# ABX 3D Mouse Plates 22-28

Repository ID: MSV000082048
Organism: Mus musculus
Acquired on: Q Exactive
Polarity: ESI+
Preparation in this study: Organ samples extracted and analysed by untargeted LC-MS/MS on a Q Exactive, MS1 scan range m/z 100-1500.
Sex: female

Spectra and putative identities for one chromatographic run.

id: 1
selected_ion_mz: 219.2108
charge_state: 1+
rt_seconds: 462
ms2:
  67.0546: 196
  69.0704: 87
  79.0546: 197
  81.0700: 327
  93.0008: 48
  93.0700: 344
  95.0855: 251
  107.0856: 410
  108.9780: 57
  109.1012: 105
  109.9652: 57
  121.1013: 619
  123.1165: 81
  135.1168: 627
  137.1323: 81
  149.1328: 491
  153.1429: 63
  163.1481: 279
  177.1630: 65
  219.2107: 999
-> Assigned ions: 149.1328 C11H17+, 135.1168 C10H15+, 121.1013 C9H13+, 107.0856 C8H11+, 93.0700 C7H9+, 81.0700 C6H9+. Ion formula C16H27+; adduct and structure open. Estimated probability 1.00.

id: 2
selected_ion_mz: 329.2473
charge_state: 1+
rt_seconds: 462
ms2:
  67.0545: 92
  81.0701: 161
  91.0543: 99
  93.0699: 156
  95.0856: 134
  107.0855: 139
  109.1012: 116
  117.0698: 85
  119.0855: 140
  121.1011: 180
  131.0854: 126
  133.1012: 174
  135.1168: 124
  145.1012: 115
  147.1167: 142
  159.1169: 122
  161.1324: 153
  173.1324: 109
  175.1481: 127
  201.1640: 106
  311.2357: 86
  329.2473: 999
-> Main product ions: 133.1012 C10H13+, 121.1011 C9H13+, 81.0701 C6H9+. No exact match. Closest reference: FA 20:4;O ([M+H-H2O]+ 303.2319), shifted by +26.0157 (+C2H2). 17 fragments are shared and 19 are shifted. Ion formula C22H33O2+. Most simply C2H2 more (two carbons and a double bond), position undetermined. The link is tentative.

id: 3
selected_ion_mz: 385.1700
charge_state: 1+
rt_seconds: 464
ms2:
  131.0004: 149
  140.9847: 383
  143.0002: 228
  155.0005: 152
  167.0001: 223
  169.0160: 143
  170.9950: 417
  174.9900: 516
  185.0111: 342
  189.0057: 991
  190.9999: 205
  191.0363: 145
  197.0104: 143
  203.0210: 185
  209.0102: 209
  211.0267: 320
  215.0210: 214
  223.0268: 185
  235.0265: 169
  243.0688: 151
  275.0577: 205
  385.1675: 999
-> No annotation.

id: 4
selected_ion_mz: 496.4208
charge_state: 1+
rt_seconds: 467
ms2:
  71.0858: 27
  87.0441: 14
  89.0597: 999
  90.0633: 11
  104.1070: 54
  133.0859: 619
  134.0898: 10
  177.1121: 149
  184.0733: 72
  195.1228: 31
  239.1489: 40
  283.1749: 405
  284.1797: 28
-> C26H58NO7+; most likely C26H54O7 as [M+NH4]+. No structure assigned. Class: Organooxygen compounds. Estimated probability 0.91.
Structure candidates for C26H54O7 [M+NH4]+, most likely first: 3,6,9,12,15,18-Hexaoxadotriacontan-1-ol, CCCCCCCCCCCCCCOCCOCCOCCOCCOCCOCCO: 0.30; CCCCCCCCCCCCC(C)OCCOCCOCCOCCOCCOCCO (in silico): 0.07; something else: 0.63

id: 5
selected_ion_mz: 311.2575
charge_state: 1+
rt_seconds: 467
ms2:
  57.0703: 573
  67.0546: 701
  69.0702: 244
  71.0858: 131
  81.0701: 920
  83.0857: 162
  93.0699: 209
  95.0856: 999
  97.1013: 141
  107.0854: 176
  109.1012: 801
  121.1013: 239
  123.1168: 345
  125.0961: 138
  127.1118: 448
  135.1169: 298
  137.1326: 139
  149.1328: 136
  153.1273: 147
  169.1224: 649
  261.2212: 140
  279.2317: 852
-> Ion formula C19H35O3+; adduct and structure open. Class: Fatty Acyls. Estimated probability 1.00.

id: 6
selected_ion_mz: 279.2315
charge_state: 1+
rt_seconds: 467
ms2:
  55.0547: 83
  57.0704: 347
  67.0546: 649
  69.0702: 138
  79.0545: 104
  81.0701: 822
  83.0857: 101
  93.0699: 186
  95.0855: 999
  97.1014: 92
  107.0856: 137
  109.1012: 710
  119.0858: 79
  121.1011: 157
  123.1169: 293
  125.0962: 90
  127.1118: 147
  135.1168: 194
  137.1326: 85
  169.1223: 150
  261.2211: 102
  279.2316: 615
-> Fragments: 95.0855 C7H11+, 81.0701 C6H9+. Ion formula C18H31O2+; adduct and structure open. Class: Fatty Acyls. Estimated probability 1.00. Co-elutes with 5, which gives this ion as a fragment: possibly formed in the source.

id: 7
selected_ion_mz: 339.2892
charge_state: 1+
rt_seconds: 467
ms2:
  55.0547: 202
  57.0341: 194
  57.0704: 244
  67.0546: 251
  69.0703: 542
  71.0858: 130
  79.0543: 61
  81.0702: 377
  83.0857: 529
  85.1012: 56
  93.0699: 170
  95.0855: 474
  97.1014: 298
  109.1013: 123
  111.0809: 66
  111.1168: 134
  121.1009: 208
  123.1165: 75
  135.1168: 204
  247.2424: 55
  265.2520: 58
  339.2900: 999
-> Fragments: 95.0855 C7H11+, 83.0857 C6H11+, 69.0703 C5H9+. C21H39O3+; most likely C21H40O4 as [M+H-H2O]+. No structure assigned. Class: Glycerolipids. Estimated probability 0.98.

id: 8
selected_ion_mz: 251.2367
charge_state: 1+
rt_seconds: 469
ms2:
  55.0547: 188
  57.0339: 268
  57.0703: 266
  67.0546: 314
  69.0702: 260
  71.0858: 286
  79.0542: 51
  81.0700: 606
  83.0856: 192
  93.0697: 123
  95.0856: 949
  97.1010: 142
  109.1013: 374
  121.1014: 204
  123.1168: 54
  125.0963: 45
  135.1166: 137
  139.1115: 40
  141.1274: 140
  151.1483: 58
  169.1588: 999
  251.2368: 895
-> Fragments: 169.1588 C11H21O+, 95.0856 C7H11+. Ion formula C17H31O+; adduct and structure open. Class: Organooxygen compounds. Estimated probability 1.00.

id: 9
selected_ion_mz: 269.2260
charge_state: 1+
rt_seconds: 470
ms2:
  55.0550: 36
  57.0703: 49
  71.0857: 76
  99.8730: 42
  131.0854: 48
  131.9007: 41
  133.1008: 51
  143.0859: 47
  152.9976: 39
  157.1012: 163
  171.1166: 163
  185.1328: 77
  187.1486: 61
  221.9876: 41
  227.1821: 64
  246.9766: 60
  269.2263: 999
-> Assigned ions: 187.1486 C14H19+, 185.1328 C14H17+, 171.1166 C13H15+, 157.1012 C12H13+, 133.1008 C10H13+, 71.0857 C5H11+. Ion formula C20H29+; adduct and structure open. Estimated probability 0.94.

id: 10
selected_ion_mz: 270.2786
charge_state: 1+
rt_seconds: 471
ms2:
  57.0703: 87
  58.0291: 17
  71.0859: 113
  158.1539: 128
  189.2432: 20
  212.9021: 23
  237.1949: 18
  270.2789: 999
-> Fragments: 158.1539 C9H20NO+, 71.0859 C5H11+, 57.0703 C4H9+. C17H36NO+; most likely C17H35NO as [M+H]+. No structure assigned. Estimated probability 0.96.
Structure candidates for C17H35NO [M+H]+, most likely first: N,N-bis(2-ethylhexyl)formamide, CCCCC(CC)CN(C=O)CC(CC)CCCC: 0.28; N,N-dioctylformamide, CCCCCCCCN(C=O)CCCCCCCC: 0.06; N-octylnonanamide, CCCCCCCCNC(=O)CCCCCCCC: 0.04; something else: 0.62

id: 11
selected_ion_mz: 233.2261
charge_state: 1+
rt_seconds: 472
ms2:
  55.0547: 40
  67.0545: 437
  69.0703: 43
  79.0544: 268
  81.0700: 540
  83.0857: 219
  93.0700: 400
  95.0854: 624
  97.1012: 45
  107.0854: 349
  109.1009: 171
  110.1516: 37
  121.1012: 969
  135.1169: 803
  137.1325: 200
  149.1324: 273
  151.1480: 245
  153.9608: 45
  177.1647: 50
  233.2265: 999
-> Peaks explained: 135.1169 C10H15+, 121.1012 C9H13+, 95.0854 C7H11+. Ion formula C17H29+; adduct and structure open. Estimated probability 1.00.

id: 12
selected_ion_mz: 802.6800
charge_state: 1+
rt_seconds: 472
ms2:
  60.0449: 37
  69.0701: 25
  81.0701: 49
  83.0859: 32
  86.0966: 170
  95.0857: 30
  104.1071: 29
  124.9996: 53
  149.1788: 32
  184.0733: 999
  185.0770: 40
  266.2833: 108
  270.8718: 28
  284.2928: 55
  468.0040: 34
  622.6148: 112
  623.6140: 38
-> Unassigned.

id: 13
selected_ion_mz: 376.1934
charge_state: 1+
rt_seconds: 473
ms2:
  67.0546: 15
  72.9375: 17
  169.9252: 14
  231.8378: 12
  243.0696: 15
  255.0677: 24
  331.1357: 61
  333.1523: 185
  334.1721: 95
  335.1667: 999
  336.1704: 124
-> Unassigned.

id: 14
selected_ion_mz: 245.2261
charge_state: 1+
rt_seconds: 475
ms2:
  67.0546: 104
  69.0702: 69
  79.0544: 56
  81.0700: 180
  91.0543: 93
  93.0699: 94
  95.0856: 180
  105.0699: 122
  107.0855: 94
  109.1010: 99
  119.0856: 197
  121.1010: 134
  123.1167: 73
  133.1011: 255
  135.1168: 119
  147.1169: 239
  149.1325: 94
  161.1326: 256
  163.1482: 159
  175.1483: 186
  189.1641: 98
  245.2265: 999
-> Fragments: 161.1326 C12H17+, 133.1011 C10H13+. Ion formula C18H29+; adduct and structure open. Estimated probability 1.00.

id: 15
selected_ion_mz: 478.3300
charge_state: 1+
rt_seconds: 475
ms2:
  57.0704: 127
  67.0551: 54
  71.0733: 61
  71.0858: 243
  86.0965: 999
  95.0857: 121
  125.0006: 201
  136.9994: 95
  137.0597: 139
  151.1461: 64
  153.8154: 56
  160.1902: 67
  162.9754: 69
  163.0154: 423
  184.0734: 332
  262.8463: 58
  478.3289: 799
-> Fragments: 184.0734 C5H15NO4P+, 163.0154 C5H8O4P+, 137.0597 C8H9O2+, 125.0006 C2H6O4P+, 86.0965 C5H12N+, 71.0858 C5H11+. Ion formula C24H49NO6P+; adduct and structure open. Class: Glycerophospholipids. Estimated probability 1.00.

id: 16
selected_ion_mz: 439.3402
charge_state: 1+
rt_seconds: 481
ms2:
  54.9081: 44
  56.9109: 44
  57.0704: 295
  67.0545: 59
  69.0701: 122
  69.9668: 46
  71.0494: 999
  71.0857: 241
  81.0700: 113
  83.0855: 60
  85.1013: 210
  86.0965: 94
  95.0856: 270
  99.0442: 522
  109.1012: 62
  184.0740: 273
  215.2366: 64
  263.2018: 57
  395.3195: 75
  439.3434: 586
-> Fragment formulas: 99.0442 C5H7O2+, 71.0494 C4H7O+. Ion formula C26H47O5+; adduct and structure open. Estimated probability 0.97.

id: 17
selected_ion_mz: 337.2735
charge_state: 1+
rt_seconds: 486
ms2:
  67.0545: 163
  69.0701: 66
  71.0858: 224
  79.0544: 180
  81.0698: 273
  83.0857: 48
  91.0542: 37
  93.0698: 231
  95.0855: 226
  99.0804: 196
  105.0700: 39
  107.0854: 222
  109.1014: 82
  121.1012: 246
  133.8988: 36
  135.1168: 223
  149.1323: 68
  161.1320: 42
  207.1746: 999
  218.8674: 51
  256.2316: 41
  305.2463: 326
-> Fragment formulas: 305.2463 C20H33O2+, 207.1746 C14H23O+. Ion formula C21H37O3+; adduct and structure open. Estimated probability 0.99.

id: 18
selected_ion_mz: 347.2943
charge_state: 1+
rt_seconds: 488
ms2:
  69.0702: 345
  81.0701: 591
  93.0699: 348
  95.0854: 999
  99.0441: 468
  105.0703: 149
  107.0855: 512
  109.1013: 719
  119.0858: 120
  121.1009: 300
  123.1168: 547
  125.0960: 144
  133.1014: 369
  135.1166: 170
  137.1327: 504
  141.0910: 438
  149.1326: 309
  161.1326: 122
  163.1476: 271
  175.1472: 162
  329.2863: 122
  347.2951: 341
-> Main product ions: 109.1013 C8H13+, 95.0854 C7H11+, 81.0701 C6H9+. Ion formula C23H39O2+; adduct and structure open. Estimated probability 0.98.

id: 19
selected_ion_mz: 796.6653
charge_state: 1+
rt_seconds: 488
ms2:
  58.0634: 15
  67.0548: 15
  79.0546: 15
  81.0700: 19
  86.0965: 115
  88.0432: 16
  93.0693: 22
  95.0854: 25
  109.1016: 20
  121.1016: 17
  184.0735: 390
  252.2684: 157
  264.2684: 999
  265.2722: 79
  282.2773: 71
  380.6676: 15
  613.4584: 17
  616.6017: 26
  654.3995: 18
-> Main product ions: 264.2684 C18H34N+, 252.2684 C17H34N+. Lipid: HexCer 18:1;O2/23:1 (C47H89NO8, [M+H]+). Double-bond positions are not determined.

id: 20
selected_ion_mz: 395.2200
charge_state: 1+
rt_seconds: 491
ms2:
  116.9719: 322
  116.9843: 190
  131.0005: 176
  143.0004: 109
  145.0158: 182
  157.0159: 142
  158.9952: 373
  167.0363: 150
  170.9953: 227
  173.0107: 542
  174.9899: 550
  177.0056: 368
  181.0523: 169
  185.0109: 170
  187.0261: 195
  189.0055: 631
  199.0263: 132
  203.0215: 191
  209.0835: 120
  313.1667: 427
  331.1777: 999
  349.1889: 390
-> No confident match or formula.

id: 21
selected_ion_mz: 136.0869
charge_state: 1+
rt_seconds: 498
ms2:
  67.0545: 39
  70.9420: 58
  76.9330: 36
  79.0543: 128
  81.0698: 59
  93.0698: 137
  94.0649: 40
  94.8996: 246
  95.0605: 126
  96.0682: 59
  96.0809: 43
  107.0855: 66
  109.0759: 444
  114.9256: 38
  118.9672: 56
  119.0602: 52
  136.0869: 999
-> Peaks explained: 119.0602 C7H7N2+, 109.0759 C6H9N2+, 96.0809 C6H10N+, 95.0605 C5H7N2+, 81.0698 C6H9+, 79.0543 C6H7+. Ion formula C7H10N3+; adduct and structure open. Estimated probability 1.00.

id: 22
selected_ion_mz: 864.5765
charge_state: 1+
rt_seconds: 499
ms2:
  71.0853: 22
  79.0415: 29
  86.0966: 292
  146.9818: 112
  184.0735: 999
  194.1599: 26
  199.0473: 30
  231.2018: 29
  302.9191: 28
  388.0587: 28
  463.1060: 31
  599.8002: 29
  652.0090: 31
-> No confident match or formula.

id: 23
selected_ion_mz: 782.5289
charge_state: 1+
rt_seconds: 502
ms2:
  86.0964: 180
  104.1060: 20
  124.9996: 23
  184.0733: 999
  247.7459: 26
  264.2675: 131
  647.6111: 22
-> No annotation.

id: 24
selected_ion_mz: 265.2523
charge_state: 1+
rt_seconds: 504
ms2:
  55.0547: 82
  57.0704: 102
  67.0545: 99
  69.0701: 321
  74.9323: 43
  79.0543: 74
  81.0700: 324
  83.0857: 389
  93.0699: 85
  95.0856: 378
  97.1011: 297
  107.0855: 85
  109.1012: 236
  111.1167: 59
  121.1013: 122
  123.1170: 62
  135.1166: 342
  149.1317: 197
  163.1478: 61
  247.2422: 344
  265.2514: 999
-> Fragments: 247.2422 C18H31+, 95.0856 C7H11+, 83.0857 C6H11+. Lipid FA 18:1 (C18H34O2, [M+H-H2O]+), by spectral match. Double-bond position and branching are not determined. Class: fatty acid.

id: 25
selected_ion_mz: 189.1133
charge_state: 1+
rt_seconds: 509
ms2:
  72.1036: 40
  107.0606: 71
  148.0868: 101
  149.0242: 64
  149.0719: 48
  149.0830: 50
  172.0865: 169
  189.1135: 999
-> Main product ions: 172.0865 C10H10N3+, 149.0830 C7H9N4+, 148.0868 C8H10N3+, 107.0606 C6H7N2+. Ion formula C10H13N4+; adduct and structure open. Estimated probability 1.00.
